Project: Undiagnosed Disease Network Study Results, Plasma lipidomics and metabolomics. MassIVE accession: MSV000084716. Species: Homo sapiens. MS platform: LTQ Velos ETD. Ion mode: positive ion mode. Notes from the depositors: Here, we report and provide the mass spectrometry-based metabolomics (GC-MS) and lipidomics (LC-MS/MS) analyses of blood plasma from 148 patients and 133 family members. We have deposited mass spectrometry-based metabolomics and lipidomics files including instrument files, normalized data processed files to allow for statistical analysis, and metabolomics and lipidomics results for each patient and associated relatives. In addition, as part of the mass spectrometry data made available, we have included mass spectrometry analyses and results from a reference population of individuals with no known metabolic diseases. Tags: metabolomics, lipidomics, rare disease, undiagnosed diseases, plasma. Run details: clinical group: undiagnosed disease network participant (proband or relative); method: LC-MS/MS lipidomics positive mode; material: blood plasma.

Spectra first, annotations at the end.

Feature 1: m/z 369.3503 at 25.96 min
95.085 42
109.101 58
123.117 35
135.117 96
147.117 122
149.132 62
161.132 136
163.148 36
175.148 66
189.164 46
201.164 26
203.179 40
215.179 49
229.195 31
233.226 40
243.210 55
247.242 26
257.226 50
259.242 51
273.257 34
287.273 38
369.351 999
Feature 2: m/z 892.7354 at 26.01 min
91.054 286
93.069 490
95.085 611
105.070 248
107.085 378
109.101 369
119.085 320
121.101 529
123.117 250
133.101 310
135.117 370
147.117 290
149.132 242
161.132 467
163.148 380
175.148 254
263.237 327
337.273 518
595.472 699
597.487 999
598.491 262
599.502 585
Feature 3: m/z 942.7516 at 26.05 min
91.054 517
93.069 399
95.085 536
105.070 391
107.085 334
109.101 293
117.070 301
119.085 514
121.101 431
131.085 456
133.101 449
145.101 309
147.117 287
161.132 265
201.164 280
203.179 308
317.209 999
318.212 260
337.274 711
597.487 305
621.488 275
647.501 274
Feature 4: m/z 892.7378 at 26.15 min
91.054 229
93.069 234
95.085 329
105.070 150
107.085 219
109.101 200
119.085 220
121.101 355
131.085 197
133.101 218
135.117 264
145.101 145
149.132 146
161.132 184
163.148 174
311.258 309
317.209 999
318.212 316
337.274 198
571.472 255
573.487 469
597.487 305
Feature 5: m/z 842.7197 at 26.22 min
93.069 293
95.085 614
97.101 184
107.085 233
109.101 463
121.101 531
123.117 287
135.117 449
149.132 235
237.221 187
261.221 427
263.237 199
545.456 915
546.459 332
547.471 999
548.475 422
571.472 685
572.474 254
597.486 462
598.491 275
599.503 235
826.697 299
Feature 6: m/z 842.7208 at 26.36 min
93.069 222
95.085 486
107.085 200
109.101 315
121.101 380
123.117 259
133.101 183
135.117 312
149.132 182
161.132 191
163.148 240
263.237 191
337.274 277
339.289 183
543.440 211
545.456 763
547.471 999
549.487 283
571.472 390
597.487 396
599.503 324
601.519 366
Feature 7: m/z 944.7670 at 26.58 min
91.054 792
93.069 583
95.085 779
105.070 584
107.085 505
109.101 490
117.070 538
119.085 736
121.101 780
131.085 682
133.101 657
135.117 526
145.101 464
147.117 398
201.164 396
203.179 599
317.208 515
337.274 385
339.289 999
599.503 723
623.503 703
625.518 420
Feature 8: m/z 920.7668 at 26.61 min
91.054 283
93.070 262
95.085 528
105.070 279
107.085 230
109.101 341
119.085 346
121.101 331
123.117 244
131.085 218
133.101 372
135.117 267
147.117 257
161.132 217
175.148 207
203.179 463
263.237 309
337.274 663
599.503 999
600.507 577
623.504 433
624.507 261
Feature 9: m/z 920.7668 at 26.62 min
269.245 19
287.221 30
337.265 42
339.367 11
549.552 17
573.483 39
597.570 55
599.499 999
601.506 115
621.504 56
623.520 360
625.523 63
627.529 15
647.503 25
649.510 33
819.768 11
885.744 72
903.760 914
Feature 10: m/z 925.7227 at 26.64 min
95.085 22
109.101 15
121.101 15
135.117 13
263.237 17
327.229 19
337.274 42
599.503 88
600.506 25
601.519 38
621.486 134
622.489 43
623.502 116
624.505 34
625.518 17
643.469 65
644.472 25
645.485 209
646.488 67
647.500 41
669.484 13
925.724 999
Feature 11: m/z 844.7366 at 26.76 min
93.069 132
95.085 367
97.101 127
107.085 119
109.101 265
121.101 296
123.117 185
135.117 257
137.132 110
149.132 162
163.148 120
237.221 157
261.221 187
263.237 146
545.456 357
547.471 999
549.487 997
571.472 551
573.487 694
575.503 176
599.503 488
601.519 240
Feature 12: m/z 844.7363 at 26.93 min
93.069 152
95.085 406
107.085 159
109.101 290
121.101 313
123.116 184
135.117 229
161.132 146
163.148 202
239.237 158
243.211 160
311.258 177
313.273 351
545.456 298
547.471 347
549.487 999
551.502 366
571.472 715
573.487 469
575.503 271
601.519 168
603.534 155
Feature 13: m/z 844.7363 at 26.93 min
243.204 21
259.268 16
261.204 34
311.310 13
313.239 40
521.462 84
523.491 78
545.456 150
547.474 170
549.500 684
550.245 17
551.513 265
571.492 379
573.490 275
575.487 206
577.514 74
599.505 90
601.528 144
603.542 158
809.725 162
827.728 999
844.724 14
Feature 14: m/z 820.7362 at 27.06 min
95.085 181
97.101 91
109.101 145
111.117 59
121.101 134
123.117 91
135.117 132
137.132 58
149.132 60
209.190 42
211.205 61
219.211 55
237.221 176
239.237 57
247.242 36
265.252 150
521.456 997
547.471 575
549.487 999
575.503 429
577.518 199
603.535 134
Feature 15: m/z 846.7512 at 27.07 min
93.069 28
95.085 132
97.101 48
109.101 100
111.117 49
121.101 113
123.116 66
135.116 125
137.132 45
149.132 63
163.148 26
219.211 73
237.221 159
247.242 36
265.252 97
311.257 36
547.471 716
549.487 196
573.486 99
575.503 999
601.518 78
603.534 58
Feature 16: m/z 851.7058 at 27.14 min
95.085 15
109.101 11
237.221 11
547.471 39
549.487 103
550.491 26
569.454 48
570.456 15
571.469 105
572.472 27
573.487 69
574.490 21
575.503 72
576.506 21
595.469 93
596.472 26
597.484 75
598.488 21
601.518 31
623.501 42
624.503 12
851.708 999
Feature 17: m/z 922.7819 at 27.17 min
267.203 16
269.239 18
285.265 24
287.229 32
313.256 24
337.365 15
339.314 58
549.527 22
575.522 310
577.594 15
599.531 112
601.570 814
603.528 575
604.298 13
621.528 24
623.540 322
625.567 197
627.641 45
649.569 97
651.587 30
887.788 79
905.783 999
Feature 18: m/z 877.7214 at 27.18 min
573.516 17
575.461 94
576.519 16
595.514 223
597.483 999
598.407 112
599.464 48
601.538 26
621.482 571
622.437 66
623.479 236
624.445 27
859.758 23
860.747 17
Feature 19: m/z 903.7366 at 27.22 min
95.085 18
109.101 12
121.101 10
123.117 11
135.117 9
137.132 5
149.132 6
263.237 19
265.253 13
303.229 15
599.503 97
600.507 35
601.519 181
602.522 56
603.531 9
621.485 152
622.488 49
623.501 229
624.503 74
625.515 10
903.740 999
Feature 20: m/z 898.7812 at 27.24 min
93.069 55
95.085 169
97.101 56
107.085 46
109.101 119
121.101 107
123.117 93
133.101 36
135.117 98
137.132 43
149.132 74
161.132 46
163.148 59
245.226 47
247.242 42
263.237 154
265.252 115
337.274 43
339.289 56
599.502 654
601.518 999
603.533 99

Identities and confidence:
1 (369.3503): The ion is C27H45+. Class: Steroids and steroid derivatives. (p = 1.00).
Annotated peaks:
95.085: C7H11+
109.101: C8H13+
123.117: C9H15+
135.117: C10H15+
147.117: C11H15+
149.132: C11H17+
161.132: C12H17+
163.148: C12H19+
175.148: C13H19+
189.164: C14H21+
201.164: C15H21+
203.179: C15H23+
215.179: C16H23+
229.195: C17H25+
233.226: C17H29+
243.210: C18H27+
247.242: C18H31+
257.226: C19H29+
259.242: C19H31+
273.257: C20H33+ (C7H12 lost)
287.273: C21H35+ (C6H10 lost)
369.351: C27H45+ precursor
2 (892.7354): triacylglycerol; TG 54:8; C57H94O6; [M+NH4]+. Only the total of carbons and double bonds is known.
Annotated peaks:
91.054: C7H7+
93.069: C7H9+
95.085: C7H11+
105.070: C8H9+
107.085: C8H11+
109.101: C8H13+
119.085: C9H11+
121.101: C9H13+
123.117: C9H15+
133.101: C10H13+
135.117: C10H15+
147.117: C11H15+
149.132: C11H17+
161.132: C12H17+
163.148: C12H19+
175.148: C13H19+
263.237: C18H31O+
337.273: C21H37O3+
595.472: C39H63O4+
597.487: C39H65O4+
599.502: C39H67O4+
3 (942.7516): triacylglycerol; TG 58:11; C61H96O6; [M+NH4]+.
Annotated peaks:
91.054: C7H7+
93.069: C7H9+
95.085: C7H11+
105.070: C8H9+
107.085: C8H11+
109.101: C8H13+
117.070: C9H9+
119.085: C9H11+
121.101: C9H13+
131.085: C10H11+
133.101: C10H13+
145.101: C11H13+
147.117: C11H15+
161.132: C12H17+
201.164: C15H21+
203.179: C15H23+
337.274: C21H37O3+
597.487: C39H65O4+
621.488: C41H65O4+
647.501: C43H67O4+
4 (892.7378): [M+NH4]+ of TG 54:8, C57H94O6 (rule-based lipid annotation). Only the total of carbons and double bonds is known.
Annotated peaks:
91.054: C7H7+
93.069: C7H9+
95.085: C7H11+
105.070: C8H9+
107.085: C8H11+
109.101: C8H13+
119.085: C9H11+
121.101: C9H13+
131.085: C10H11+
133.101: C10H13+
135.117: C10H15+
145.101: C11H13+
149.132: C11H17+
161.132: C12H17+
163.148: C12H19+
311.258: C19H35O3+
337.274: C21H37O3+
571.472: C37H63O4+
573.487: C37H65O4+
597.487: C39H65O4+
5 (842.7197): Level 3: TG 50:5 | C53H92O6 | [M+NH4]+. Only the total of carbons and double bonds is known.
Annotated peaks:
93.069: C7H9+
95.085: C7H11+
97.101: C7H13+
107.085: C8H11+
109.101: C8H13+
121.101: C9H13+
123.117: C9H15+
135.117: C10H15+
149.132: C11H17+
237.221: C16H29O+
261.221: C18H29O+
263.237: C18H31O+
545.456: C35H61O4+
547.471: C35H63O4+
571.472: C37H63O4+
597.486: C39H65O4+
599.503: C39H67O4+
6 (842.7208): [M+NH4]+ of TG 50:5, C53H92O6 (rule-based lipid annotation). Only the total of carbons and double bonds is known.
Annotated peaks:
93.069: C7H9+
95.085: C7H11+
107.085: C8H11+
109.101: C8H13+
121.101: C9H13+
123.117: C9H15+
133.101: C10H13+
135.117: C10H15+
149.132: C11H17+
161.132: C12H17+
163.148: C12H19+
263.237: C18H31O+
337.274: C21H37O3+
339.289: C21H39O3+
543.440: C35H59O4+
545.456: C35H61O4+
547.471: C35H63O4+
549.487: C35H65O4+
571.472: C37H63O4+
597.487: C39H65O4+
599.503: C39H67O4+
601.519: C39H69O4+
7 (944.7670): Lipid: TG 58:10 (C61H98O6, [M+NH4]+).
Annotated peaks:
91.054: C7H7+
93.069: C7H9+
95.085: C7H11+
105.070: C8H9+
107.085: C8H11+
109.101: C8H13+
117.070: C9H9+
119.085: C9H11+
121.101: C9H13+
131.085: C10H11+
133.101: C10H13+
135.117: C10H15+
145.101: C11H13+
147.117: C11H15+
201.164: C15H21+
203.179: C15H23+
337.274: C21H37O3+
339.289: C21H39O3+
599.503: C39H67O4+
623.503: C41H67O4+
625.518: C41H69O4+
8 (920.7668): Level 3: TG 56:8 | C59H98O6 | [M+NH4]+. Sum composition; the individual chains are not resolved.
Annotated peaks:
91.054: C7H7+
93.070: C7H9+
95.085: C7H11+
105.070: C8H9+
107.085: C8H11+
109.101: C8H13+
119.085: C9H11+
121.101: C9H13+
123.117: C9H15+
131.085: C10H11+
133.101: C10H13+
135.117: C10H15+
147.117: C11H15+
161.132: C12H17+
175.148: C13H19+
203.179: C15H23+
263.237: C18H31O+
337.274: C21H37O3+
599.503: C39H67O4+
623.504: C41H67O4+
9 (920.7668): Level 3: TG 56:8 | C59H98O6 | [M+NH4]+.
10 (925.7227): Likely formula C59H98O6 ([M+Na]+, ion C59H98NaO6+). Class: Glycerolipids.
Annotated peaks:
95.085: C7H11+
109.101: C8H13+
121.101: C9H13+
135.117: C10H15+
263.237: C18H31O+
327.229: C20H32NaO2+
337.274: C21H37O3+
599.503: C39H67O4+
601.519: C39H69O4+
623.502: C41H67O4+
625.518: C41H69O4+
669.484: C43H66NaO4+
925.724: C59H98NaO6+ precursor
11 (844.7366): Lipid: TG 50:4 (C53H94O6, [M+NH4]+). Sum composition; the individual chains are not resolved.
Annotated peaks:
93.069: C7H9+
95.085: C7H11+
97.101: C7H13+
107.085: C8H11+
109.101: C8H13+
121.101: C9H13+
123.117: C9H15+
135.117: C10H15+
137.132: C10H17+
149.132: C11H17+
163.148: C12H19+
237.221: C16H29O+
261.221: C18H29O+
263.237: C18H31O+
545.456: C35H61O4+
547.471: C35H63O4+
549.487: C35H65O4+
571.472: C37H63O4+
573.487: C37H65O4+
575.503: C37H67O4+
599.503: C39H67O4+
601.519: C39H69O4+
12 (844.7363): Lipid: TG 50:4 (C53H94O6, [M+NH4]+).
Annotated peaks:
93.069: C7H9+
95.085: C7H11+
107.085: C8H11+
109.101: C8H13+
121.101: C9H13+
123.116: C9H15+
135.117: C10H15+
161.132: C12H17+
163.148: C12H19+
239.237: C16H31O+
243.211: C18H27+
311.258: C19H35O3+
313.273: C19H37O3+
545.456: C35H61O4+
547.471: C35H63O4+
549.487: C35H65O4+
551.502: C35H67O4+
571.472: C37H63O4+
573.487: C37H65O4+
575.503: C37H67O4+
601.519: C39H69O4+
603.534: C39H71O4+
13 (844.7363): [M+NH4]+ of TG 50:4, C53H94O6 (rule-based lipid annotation). Only the total of carbons and double bonds is known.
Annotated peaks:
545.456: C35H61O4+
571.492: C34H67O6+
809.725: C53H95NO4+•
14 (820.7362): Level 3: TG 48:2 | C51H94O6 | [M+NH4]+. Only the total of carbons and double bonds is known.
Annotated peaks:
95.085: C7H11+
97.101: C7H13+
109.101: C8H13+
111.117: C8H15+
121.101: C9H13+
123.117: C9H15+
135.117: C10H15+
137.132: C10H17+
149.132: C11H17+
209.190: C14H25O+
211.205: C14H27O+
219.211: C16H27+
237.221: C16H29O+
239.237: C16H31O+
265.252: C18H33O+
521.456: C33H61O4+
547.471: C35H63O4+
549.487: C35H65O4+
575.503: C37H67O4+
577.518: C37H69O4+
603.535: C39H71O4+
15 (846.7512): [M+NH4]+ of TG 50:3, C53H96O6 (rule-based lipid annotation).
Annotated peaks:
95.085: C7H11+
97.101: C7H13+
109.101: C8H13+
111.117: C8H15+
121.101: C9H13+
123.116: C9H15+
135.116: C10H15+
137.132: C10H17+
149.132: C11H17+
219.211: C16H27+
237.221: C16H29O+
265.252: C18H33O+
547.471: C35H63O4+
549.487: C35H65O4+
573.486: C37H65O4+
575.503: C37H67O4+
601.518: C39H69O4+
603.534: C39H71O4+
16 (851.7058): Likely formula C53H96O6 ([M+Na]+, ion C53H96NaO6+). Class: Glycerolipids. (p = 0.92).
Annotated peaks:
95.085: C7H11+
109.101: C8H13+
237.221: C16H29O+
547.471: C35H63O4+
549.487: C35H65O4+
573.487: C37H65O4+
575.503: C37H67O4+
595.469: C37H64NaO4+
601.518: C39H69O4+
623.501: C39H68NaO4+
851.708: C53H96NaO6+ precursor
17 (922.7819): The ion is C59H104NO6+. Class: Glycerolipids. (p = 1.00).
Annotated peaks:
575.522: C34H71O6+
601.570: C44H73+
623.540: C42H71O3+
627.641: C44H83O+
905.783: C59H103NO5+•
18 (877.7214): Tentative composition C55H98NaO6+.
Annotated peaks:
575.461: C34H64NaO5+
597.483: C37H66NaO4+
621.482: C39H66NaO4+
19 (903.7366): Likely formula C57H100O6 ([M+Na]+, ion C57H100NaO6+). Class: Glycerolipids. (p = 0.93).
Annotated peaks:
95.085: C7H11+
109.101: C8H13+
121.101: C9H13+
123.117: C9H15+
135.117: C10H15+
263.237: C18H31O+
265.253: C18H33O+
303.229: C18H32NaO2+
599.503: C39H67O4+
601.519: C39H69O4+
625.515: C39H70NaO4+
903.740: C57H100NaO6+ precursor
20 (898.7812): [M+NH4]+ of TG 54:5, C57H100O6 (rule-based lipid annotation). Sum composition; the individual chains are not resolved.
Annotated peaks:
93.069: C7H9+
95.085: C7H11+
97.101: C7H13+
107.085: C8H11+
109.101: C8H13+
121.101: C9H13+
123.117: C9H15+
135.117: C10H15+
137.132: C10H17+
149.132: C11H17+
161.132: C12H17+
163.148: C12H19+
245.226: C18H29+
247.242: C18H31+
263.237: C18H31O+
265.252: C18H33O+
337.274: C21H37O3+
339.289: C21H39O3+
599.502: C39H67O4+
601.518: C39H69O4+
603.533: C39H71O4+
